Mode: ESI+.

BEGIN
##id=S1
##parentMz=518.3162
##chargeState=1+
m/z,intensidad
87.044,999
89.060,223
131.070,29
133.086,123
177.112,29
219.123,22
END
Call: Likely formula C22H44O12 ([M+NH4]+, ion C22H48NO12+). RT = 192 s.
Chance of each structure for C22H44O12 [M+NH4]+: 0.21 CC(=O)OCCOCCOCCOCCOCCOCCOCCOCCOCCOCCO (in silico) | 0.03 COC(=O)CCOCCOCCOCCOCCOCCOCCOCCOCCOCCO | 0.76 other
Peaks: m/z 89.060 C4H9O2+ | m/z 87.044 C4H7O2+

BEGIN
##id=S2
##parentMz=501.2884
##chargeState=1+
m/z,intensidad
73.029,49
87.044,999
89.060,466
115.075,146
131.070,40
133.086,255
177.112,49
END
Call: Ion formula C22H45O12+; adduct and structure open. RT = 192 s.
Peaks: m/z 177.112 C8H17O4+ | m/z 115.075 C6H11O2+ | m/z 89.060 C4H9O2+ | m/z 87.044 C4H7O2+ | m/z 73.029 C3H5O2+

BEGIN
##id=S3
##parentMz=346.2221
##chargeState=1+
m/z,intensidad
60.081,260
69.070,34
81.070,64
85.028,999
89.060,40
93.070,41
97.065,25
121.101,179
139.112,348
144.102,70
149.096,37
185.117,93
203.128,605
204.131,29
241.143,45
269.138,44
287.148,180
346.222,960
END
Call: Fragments are those of a acylcarnitine. Mass fits CAR 10:1;O2, C17H31NO6, as [M+H]+. RT = 194 s.
Peaks: m/z 346.222 C17H32NO6+ (precursor) | m/z 287.148 C14H23O6+ (C3H9N lost) | m/z 269.138 C14H21O5+ (C3H11NO lost) | m/z 241.143 C13H21O4+ | m/z 203.128 C10H19O4+ | m/z 185.117 C10H17O3+ | m/z 144.102 C7H14NO2+ | m/z 139.112 C9H15O+ | m/z 121.101 C9H13+ | m/z 93.070 C7H9+ | m/z 89.060 C4H9O2+ | m/z 85.028 C4H5O2+ | m/z 81.070 C6H9+ | m/z 60.081 C3H10N+

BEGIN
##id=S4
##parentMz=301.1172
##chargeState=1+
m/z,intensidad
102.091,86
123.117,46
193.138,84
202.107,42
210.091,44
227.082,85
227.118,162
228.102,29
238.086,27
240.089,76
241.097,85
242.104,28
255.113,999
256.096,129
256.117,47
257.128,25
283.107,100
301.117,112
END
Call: Likely formula C16H16N2O4 ([M+H]+, ion C16H17N2O4+). RT = 195 s.
Chance of each structure for C16H16N2O4 [M+H]+: 0.05 C=CC1=C(C)C(=CC2=C(C)C(=CCC(=O)O)C(=O)N2)NC1=O (in silico) | 0.05 C=CC1=C(C)C(=O)NC1=CC1=C(C)C(=CCC(=O)O)C(=O)N1 (in silico) | 0.90 other
Peaks: m/z 301.117 C16H17N2O4+ (precursor) | m/z 283.107 C16H15N2O3+ (H2O lost) | m/z 256.096 C15H14NO3+ (CH3NO lost) | m/z 255.113 C15H15N2O2+ (CH2O2 lost) | m/z 241.097 C14H13N2O2+ (C2H4O2 lost) | m/z 227.118 C14H15N2O+ (C2H2O3 lost) | m/z 227.082 C13H11N2O2+ (C3H6O2 lost) | m/z 210.091 C14H12NO+ (C2H5NO3 lost)

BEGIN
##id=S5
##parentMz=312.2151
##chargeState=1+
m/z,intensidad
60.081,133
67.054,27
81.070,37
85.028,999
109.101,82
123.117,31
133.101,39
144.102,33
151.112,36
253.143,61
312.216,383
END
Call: Lipid: CAR 10:2 (C17H29NO4, [M+H]+). RT = 196 s.
Peaks: m/z 312.216 C17H30NO4+ (precursor) | m/z 253.143 C14H21O4+ (C3H9N lost) | m/z 109.101 C8H13+ | m/z 85.028 C4H5O2+ | m/z 60.081 C3H10N+

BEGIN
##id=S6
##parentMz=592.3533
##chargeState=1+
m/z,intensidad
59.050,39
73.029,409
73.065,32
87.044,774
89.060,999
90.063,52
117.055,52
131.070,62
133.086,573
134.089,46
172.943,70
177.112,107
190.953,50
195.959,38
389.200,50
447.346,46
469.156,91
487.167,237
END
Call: Likely formula C25H50O14 ([M+NH4]+, ion C25H54NO14+). RT = 196 s.
Chance of each structure for C25H50O14 [M+NH4]+: 0.19 O=COCCOCCOCCOCCOCCOCCOCCOCCOCCOCCOCCOCCO (in silico) | 0.05 COC(=O)COCCOCCOCCOCCOCCOCCOCCOCCOCCOCCOCCO | 0.04 O=C(O)CCOCCOCCOCCOCCOCCOCCOCCOCCOCCOCCOCCO | 0.72 other
Peaks: m/z 389.200 C15H33O11+ | m/z 177.112 C8H17O4+ | m/z 131.070 C6H11O3+ | m/z 117.055 C5H9O3+ | m/z 89.060 C4H9O2+ | m/z 87.044 C4H7O2+ | m/z 73.029 C3H5O2+

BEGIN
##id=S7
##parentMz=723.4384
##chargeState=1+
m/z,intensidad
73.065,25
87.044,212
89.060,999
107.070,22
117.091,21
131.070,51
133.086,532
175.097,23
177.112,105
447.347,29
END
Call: Best structure, with high confidence: HO-PEG16-OH, OCCOCCOCCOCCOCCOCCOCCOCCOCCOCCOCCOCCOCCOCCOCCOCCO (C32H66O17, [M+H]+). Class: Organooxygen compounds. RT = 197 s.
Chance of each structure for C32H66O17 [M+H]+: 0.95 HO-PEG16-OH, OCCOCCOCCOCCOCCOCCOCCOCCOCCOCCOCCOCCOCCOCCOCCOCCO | 0.05 other
Peaks: m/z 177.112 C8H17O4+ | m/z 131.070 C6H11O3+ | m/z 89.060 C4H9O2+ | m/z 87.044 C4H7O2+

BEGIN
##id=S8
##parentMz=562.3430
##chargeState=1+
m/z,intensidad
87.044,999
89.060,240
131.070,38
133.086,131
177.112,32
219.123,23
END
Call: Likely formula C24H48O13 ([M+NH4]+, ion C24H52NO13+). RT = 197 s.
Chance of each structure for C24H48O13 [M+NH4]+: 0.22 CC(=O)OCCOCCOCCOCCOCCOCCOCCOCCOCCOCCOCCO (in silico) | 0.78 other
Peaks: m/z 89.060 C4H9O2+ | m/z 87.044 C4H7O2+

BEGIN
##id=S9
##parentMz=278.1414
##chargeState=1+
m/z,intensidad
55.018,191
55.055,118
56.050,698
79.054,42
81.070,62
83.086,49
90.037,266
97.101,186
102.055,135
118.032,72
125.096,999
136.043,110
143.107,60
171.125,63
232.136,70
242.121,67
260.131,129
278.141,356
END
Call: Likely formula C12H23NO4S ([M+H]+, ion C12H24NO4S+). RT = 202 s.
Chance of each structure for C12H23NO4S [M+H]+: 0.09 NC(CCSCCCCCCCC(=O)O)C(=O)O (in silico) | 0.03 CCCCCC(CC(=O)O)SCCC(N)C(=O)O (in silico) | 0.88 other
Peaks: m/z 278.141 C12H24NO4S+ (precursor) | m/z 260.131 C12H22NO3S+ (H2O lost) | m/z 242.121 C12H20NO2S+ (2 H2O lost) | m/z 232.136 C11H22NO2S+ (CH2O2 lost) | m/z 143.107 C8H15O2+ | m/z 136.043 C4H10NO2S+ | m/z 125.096 C8H13O+ | m/z 118.032 C4H8NOS+ | m/z 102.055 C4H8NO2+ | m/z 97.101 C7H13+ | m/z 90.037 C3H8NS+ | m/z 83.086 C6H11+ | m/z 81.070 C6H9+ | m/z 79.054 C6H7+ | m/z 56.050 C3H6N+ | m/z 55.055 C4H7+ | m/z 55.018 C3H3O+

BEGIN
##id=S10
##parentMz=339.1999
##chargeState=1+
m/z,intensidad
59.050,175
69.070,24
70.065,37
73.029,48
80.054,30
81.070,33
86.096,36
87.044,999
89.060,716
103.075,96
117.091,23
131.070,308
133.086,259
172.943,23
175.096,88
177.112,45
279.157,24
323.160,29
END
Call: Likely formula C15H30O8 ([M+H]+, ion C15H31O8+). RT = 203 s.
Chance of each structure for C15H30O8 [M+H]+: 0.32 COCCOCCOCCOCCOCCOCCC(=O)OC | 0.68 other
Peaks: m/z 177.112 C8H17O4+ | m/z 175.096 C8H15O4+ | m/z 131.070 C6H11O3+ | m/z 103.075 C5H11O2+ | m/z 89.060 C4H9O2+ | m/z 87.044 C4H7O2+ | m/z 73.029 C3H5O2+ | m/z 59.050 C3H7O+

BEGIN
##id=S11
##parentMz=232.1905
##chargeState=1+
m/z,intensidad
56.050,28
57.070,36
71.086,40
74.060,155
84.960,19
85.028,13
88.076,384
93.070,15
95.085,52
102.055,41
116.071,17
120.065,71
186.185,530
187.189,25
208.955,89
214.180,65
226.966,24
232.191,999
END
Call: Likely formula C12H25NO3 ([M+H]+, ion C12H26NO3+). Class: Carboxylic acids and derivatives. RT = 205 s.
Chance of each structure for C12H25NO3 [M+H]+: 0.15 CCCCCCCCN(CCO)CC(=O)O (in silico) | 0.85 other
Peaks: m/z 232.191 C12H26NO3+ (precursor) | m/z 214.180 C12H24NO2+ (H2O lost) | m/z 186.185 C11H24NO+ (CH2O2 lost) | m/z 120.065 C4H10NO3+ | m/z 102.055 C4H8NO2+ | m/z 95.085 C7H11+ | m/z 88.076 C4H10NO+ | m/z 74.060 C3H8NO+ | m/z 71.086 C5H11+ | m/z 57.070 C4H9+ | m/z 56.050 C3H6N+

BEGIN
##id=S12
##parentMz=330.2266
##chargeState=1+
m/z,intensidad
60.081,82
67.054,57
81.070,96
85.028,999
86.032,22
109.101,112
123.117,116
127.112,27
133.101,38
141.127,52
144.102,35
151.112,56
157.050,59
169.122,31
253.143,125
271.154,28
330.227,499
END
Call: acylcarnitine; CAR 10:1;O; C17H31NO5; [M+H]+. RT = 207 s.
Peaks: m/z 330.227 C17H32NO5+ (precursor) | m/z 253.143 C14H21O4+ (C3H11NO lost) | m/z 157.050 C7H9O4+ | m/z 151.112 C10H15O+ | m/z 141.127 C9H17O+ | m/z 123.117 C9H15+ | m/z 109.101 C8H13+ | m/z 85.028 C4H5O2+ | m/z 81.070 C6H9+ | m/z 67.054 C5H7+ | m/z 60.081 C3H10N+

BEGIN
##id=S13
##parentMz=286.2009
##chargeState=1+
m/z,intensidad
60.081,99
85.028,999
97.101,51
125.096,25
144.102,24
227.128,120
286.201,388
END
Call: Ion formula C15H28NO4+; adduct and structure open. RT = 209 s.
Peaks: m/z 286.201 C15H28NO4+ (precursor) | m/z 227.128 C12H19O4+ (C3H9N lost) | m/z 97.101 C7H13+ | m/z 85.028 C4H5O2+ | m/z 60.081 C3H10N+

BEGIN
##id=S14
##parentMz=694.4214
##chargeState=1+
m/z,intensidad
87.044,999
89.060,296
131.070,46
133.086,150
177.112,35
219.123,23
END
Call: Likely formula C30H60O16 ([M+NH4]+, ion C30H64NO16+). Class: Organooxygen compounds. RT = 210 s.
Chance of each structure for C30H60O16 [M+NH4]+: 0.18 CC(=O)OCCOCCOCCOCCOCCOCCOCCOCCOCCOCCOCCOCCOCCOCCO (in silico) | 0.82 other
Peaks: m/z 131.070 C6H11O3+ | m/z 89.060 C4H9O2+ | m/z 87.044 C4H7O2+

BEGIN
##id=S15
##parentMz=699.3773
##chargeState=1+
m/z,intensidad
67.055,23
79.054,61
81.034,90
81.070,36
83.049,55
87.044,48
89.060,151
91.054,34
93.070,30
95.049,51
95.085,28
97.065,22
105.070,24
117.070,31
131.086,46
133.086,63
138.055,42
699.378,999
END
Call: Likely formula C30H60O16 ([M+Na]+, ion C30H60NaO16+). Another ion of the same compound would help confirm this. RT = 211 s.
Peaks: m/z 699.378 C30H60NaO16+ (precursor) | m/z 131.086 C10H11+ | m/z 117.070 C9H9+ | m/z 105.070 C8H9+ | m/z 97.065 C6H9O+ | m/z 95.085 C7H11+ | m/z 95.049 C6H7O+ | m/z 93.070 C7H9+ | m/z 91.054 C7H7+ | m/z 89.060 C4H9O2+ | m/z 87.044 C4H7O2+ | m/z 83.049 C5H7O+ | m/z 81.070 C6H9+ | m/z 81.034 C5H5O+ | m/z 79.054 C6H7+ | m/z 67.055 C5H7+

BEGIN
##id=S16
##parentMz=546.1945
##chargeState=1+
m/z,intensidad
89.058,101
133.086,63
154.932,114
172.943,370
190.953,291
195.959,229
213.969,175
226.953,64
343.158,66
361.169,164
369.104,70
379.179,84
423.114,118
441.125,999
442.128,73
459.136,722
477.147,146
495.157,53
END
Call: Unknown. RT = 212 s

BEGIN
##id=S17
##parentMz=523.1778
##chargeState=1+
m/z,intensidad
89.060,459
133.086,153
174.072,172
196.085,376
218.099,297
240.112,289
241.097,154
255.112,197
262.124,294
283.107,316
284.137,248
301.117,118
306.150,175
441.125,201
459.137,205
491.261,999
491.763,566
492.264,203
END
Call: Not annotated. RT = 212 s

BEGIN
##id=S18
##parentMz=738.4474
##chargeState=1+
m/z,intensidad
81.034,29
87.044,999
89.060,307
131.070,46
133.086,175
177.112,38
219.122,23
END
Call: Likely formula C32H64O17 ([M+NH4]+, ion C32H68NO17+). RT = 215 s.
Chance of each structure for C32H64O17 [M+NH4]+: 0.44 CC(=O)OCCOCCOCCOCCOCCOCCOCCOCCOCCOCCOCCOCCOCCOCCOCCO | 0.56 other
Peaks: m/z 131.070 C6H11O3+ | m/z 89.060 C4H9O2+ | m/z 87.044 C4H7O2+

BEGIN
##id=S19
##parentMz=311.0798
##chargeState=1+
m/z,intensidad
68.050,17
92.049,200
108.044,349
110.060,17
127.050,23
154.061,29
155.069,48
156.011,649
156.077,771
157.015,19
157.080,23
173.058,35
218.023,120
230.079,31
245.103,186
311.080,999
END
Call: [M+H]+ of Sulfadimethoxine (C12H14N4O4S); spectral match. COc1cc(NS(=O)(=O)c2ccc(N)cc2)nc(OC)n1 Ambiguous: Sulfadoxine (COc1ncnc(NS(=O)(=O)c2ccc(N)cc2)c1OC) fits too. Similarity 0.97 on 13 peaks. RT = 215 s.
Peaks: m/z 311.080 C12H15N4O4S+ (precursor) | m/z 245.103 C12H13N4O2+ (H2O2S lost) | m/z 218.023 C6H8N3O4S+ (C6H7N lost) | m/z 156.077 C6H10N3O2+ | m/z 156.011 C6H6NO2S+ | m/z 154.061 C6H8N3O2+ | m/z 127.050 C5H7N2O2+ | m/z 110.060 C6H8NO+ | m/z 108.044 C6H6NO+ | m/z 92.049 C6H6N+

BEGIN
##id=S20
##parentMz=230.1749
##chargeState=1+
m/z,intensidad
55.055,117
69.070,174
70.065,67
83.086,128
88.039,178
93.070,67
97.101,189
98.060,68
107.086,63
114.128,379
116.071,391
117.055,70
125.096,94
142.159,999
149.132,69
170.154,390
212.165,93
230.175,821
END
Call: Ion formula C12H24NO3+; adduct and structure open. RT = 217 s.
Peaks: m/z 230.175 C12H24NO3+ (precursor) | m/z 212.165 C12H22NO2+ (H2O lost) | m/z 170.154 C10H20NO+ (C2H4O2 lost) | m/z 149.132 C11H17+ (CH7NO3 lost) | m/z 142.159 C9H20N+ (C3H4O3 lost) | m/z 125.096 C8H13O+ | m/z 117.055 C5H9O3+ | m/z 116.071 C5H10NO2+ | m/z 114.128 C7H16N+ | m/z 107.086 C8H11+ | m/z 98.060 C5H8NO+ | m/z 97.101 C7H13+ | m/z 93.070 C7H9+ | m/z 88.039 C3H6NO2+ | m/z 83.086 C6H11+ | m/z 70.065 C4H8N+ | m/z 69.070 C5H9+ | m/z 55.055 C4H7+

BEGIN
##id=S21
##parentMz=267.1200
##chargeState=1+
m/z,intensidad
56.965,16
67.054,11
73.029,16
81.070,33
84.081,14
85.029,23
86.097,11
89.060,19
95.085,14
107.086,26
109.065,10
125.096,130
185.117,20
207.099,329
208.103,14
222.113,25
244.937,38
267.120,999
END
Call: Likely formula C12H20O5 ([M+Na]+, ion C12H20NaO5+). RT = 219 s.
Chance of each structure for C12H20O5 [M+Na]+: 0.10 [(3R,5R,6S)-5-acetyloxy-2,4,6-trimethyloxan-3-yl] acetate, CC(=O)OC1C(C)OC(C)C(OC(C)=O)C1C | 0.08 [(4S,5R)-2-acetyloxy-4,5,6-trimethyloxan-3-yl] acetate, CC(=O)OC1OC(C)C(C)C(C)C1OC(C)=O | 0.06 CC(=O)OC1C(C)OC(C)C(C)C1OC(C)=O | 0.05 (4-acetyloxy-3,6-dimethyloxan-2-yl)methyl acetate, CC(=O)OCC1OC(C)CC(OC(C)=O)C1C | 0.05 CC(=O)OC1OC(C)C(OC(C)=O)C(C)C1C | 0.66 other
Peaks: m/z 267.120 C12H20NaO5+ (precursor) | m/z 207.099 C10H16NaO3+ (C2H4O2 lost) | m/z 185.117 C10H17O3+ (C2H3NaO2 lost) | m/z 125.096 C8H13O+ | m/z 107.086 C8H11+ | m/z 95.085 C7H11+ | m/z 89.060 C4H9O2+ | m/z 85.029 C4H5O2+ | m/z 81.070 C6H9+ | m/z 73.029 C3H5O2+

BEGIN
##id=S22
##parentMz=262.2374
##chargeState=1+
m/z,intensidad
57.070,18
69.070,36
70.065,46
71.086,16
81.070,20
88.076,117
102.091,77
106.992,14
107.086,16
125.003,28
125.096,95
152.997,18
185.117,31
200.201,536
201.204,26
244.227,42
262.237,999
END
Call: Ion formula C14H32NO3+; adduct and structure open. RT = 220 s.
Peaks: m/z 262.237 C14H32NO3+ (precursor) | m/z 244.227 C14H30NO2+ (H2O lost) | m/z 200.201 C12H26NO+ (C2H6O2 lost) | m/z 125.096 C8H13O+ | m/z 102.091 C5H12NO+ | m/z 88.076 C4H10NO+ | m/z 70.065 C4H8N+ | m/z 69.070 C5H9+

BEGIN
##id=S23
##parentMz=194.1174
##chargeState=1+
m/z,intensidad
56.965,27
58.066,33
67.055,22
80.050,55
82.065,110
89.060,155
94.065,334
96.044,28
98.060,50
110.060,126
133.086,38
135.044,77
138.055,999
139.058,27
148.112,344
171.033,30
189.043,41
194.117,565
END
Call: Likely formula C11H15NO2 ([M+H]+, ion C11H16NO2+). RT = 222 s.
Peaks: m/z 194.117 C11H16NO2+ (precursor) | m/z 148.112 C10H14N+ (CH2O2 lost) | m/z 138.055 C7H8NO2+ (C4H8 lost) | m/z 135.044 C8H7O2+ (C3H9N lost) | m/z 110.060 C6H8NO+ (C5H8O lost) | m/z 98.060 C5H8NO+ (C6H8O lost) | m/z 94.065 C6H8N+ | m/z 82.065 C5H8N+ | m/z 80.050 C5H6N+

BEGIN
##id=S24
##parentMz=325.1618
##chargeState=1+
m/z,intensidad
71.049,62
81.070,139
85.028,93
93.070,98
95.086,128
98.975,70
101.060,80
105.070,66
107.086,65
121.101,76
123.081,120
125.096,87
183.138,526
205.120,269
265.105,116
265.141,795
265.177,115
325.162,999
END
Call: Likely formula C15H26O6 ([M+Na]+, ion C15H26NaO6+). RT = 223 s.
Peaks: m/z 325.162 C15H26NaO6+ (precursor) | m/z 265.141 C13H22NaO4+ (C2H4O2 lost) | m/z 265.105 C12H18NaO5+ (C3H8O lost) | m/z 205.120 C11H18NaO2+ | m/z 183.138 C11H19O2+ | m/z 125.096 C8H13O+ | m/z 123.081 C8H11O+ | m/z 121.101 C9H13+ | m/z 107.086 C8H11+ | m/z 105.070 C8H9+ | m/z 101.060 C5H9O2+ | m/z 95.086 C7H11+ | m/z 93.070 C7H9+ | m/z 85.028 C4H5O2+ | m/z 81.070 C6H9+ | m/z 71.049 C4H7O+

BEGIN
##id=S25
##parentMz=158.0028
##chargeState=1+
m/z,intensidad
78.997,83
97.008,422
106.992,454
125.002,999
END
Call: Unknown. RT = 223 s

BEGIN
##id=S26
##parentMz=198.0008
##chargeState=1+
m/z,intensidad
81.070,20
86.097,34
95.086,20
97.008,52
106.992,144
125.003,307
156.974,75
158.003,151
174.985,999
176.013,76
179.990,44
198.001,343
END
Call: No confident match or formula. RT = 225 s

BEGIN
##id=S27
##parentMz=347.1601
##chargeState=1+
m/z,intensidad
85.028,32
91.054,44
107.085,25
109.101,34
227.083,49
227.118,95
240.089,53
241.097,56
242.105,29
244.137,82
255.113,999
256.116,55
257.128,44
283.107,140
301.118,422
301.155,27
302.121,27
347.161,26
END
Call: Likely formula C18H22N2O5 ([M+H]+, ion C18H23N2O5+). RT = 225 s.
Peaks: m/z 347.161 C18H23N2O5+ (precursor) | m/z 301.118 C16H17N2O4+ (C2H6O lost) | m/z 283.107 C16H15N2O3+ (C2H8O2 lost) | m/z 257.128 C15H17N2O2+ (C3H6O3 lost) | m/z 255.113 C15H15N2O2+ (C3H8O3 lost) | m/z 241.097 C14H13N2O2+ | m/z 227.118 C14H15N2O+ | m/z 91.054 C7H7+

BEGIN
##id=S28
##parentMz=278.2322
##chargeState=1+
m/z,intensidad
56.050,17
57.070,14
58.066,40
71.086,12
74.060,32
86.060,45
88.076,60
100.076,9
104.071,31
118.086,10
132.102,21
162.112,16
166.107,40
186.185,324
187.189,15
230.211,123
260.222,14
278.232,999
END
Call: Likely formula C14H31NO4 ([M+H]+, ion C14H32NO4+). RT = 226 s.
Chance of each structure for C14H31NO4 [M+H]+: 0.18 CCCCCCCC[N+]([O-])(CCO)CCOCCO (in silico) | 0.04 3-[2,3-dihydroxypropyl(octyl)amino]propane-1,2-diol, CCCCCCCCN(CC(O)CO)CC(O)CO | 0.78 other
Peaks: m/z 278.232 C14H32NO4+ (precursor) | m/z 260.222 C14H30NO3+ (H2O lost) | m/z 230.211 C13H28NO2+ (CH4O2 lost) | m/z 186.185 C11H24NO+ (C3H8O3 lost) | m/z 166.107 C6H16NO4+ | m/z 162.112 C7H16NO3+ | m/z 132.102 C6H14NO2+ | m/z 104.071 C4H10NO2+ | m/z 88.076 C4H10NO+ | m/z 86.060 C4H8NO+ | m/z 74.060 C3H8NO+ | m/z 58.066 C3H8N+ | m/z 57.070 C4H9+ | m/z 56.050 C3H6N+

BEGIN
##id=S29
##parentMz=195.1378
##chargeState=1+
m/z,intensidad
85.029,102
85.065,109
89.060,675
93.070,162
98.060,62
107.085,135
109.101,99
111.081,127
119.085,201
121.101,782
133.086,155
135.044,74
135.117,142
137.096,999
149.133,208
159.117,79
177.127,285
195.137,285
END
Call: Ion formula C12H19O2+; adduct and structure open. RT = 231 s.
Peaks: m/z 195.137 C12H19O2+ (precursor) | m/z 177.127 C12H17O+ (H2O lost) | m/z 159.117 C12H15+ (2 H2O lost) | m/z 149.133 C11H17+ (CH2O2 lost) | m/z 137.096 C9H13O+ (C3H6O lost) | m/z 135.117 C10H15+ (C2H4O2 lost) | m/z 121.101 C9H13+ (C3H6O2 lost) | m/z 119.085 C9H11+ (C3H8O2 lost) | m/z 111.081 C7H11O+ (C5H8O lost) | m/z 109.101 C8H13+ (C4H6O2 lost) | m/z 107.085 C8H11+ (C4H8O2 lost) | m/z 93.070 C7H9+ | m/z 85.065 C5H9O+ | m/z 85.029 C4H5O2+

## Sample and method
Organism or sample type: Homo sapiens
MS platform: Q Exactive
Study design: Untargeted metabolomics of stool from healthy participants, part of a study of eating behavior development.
Extract: ethanol-water (9:1)
Method: C18 RP-UHPLC, Q Exactive, positive mode
Clinical group: healthy
Material: stool
Dataset: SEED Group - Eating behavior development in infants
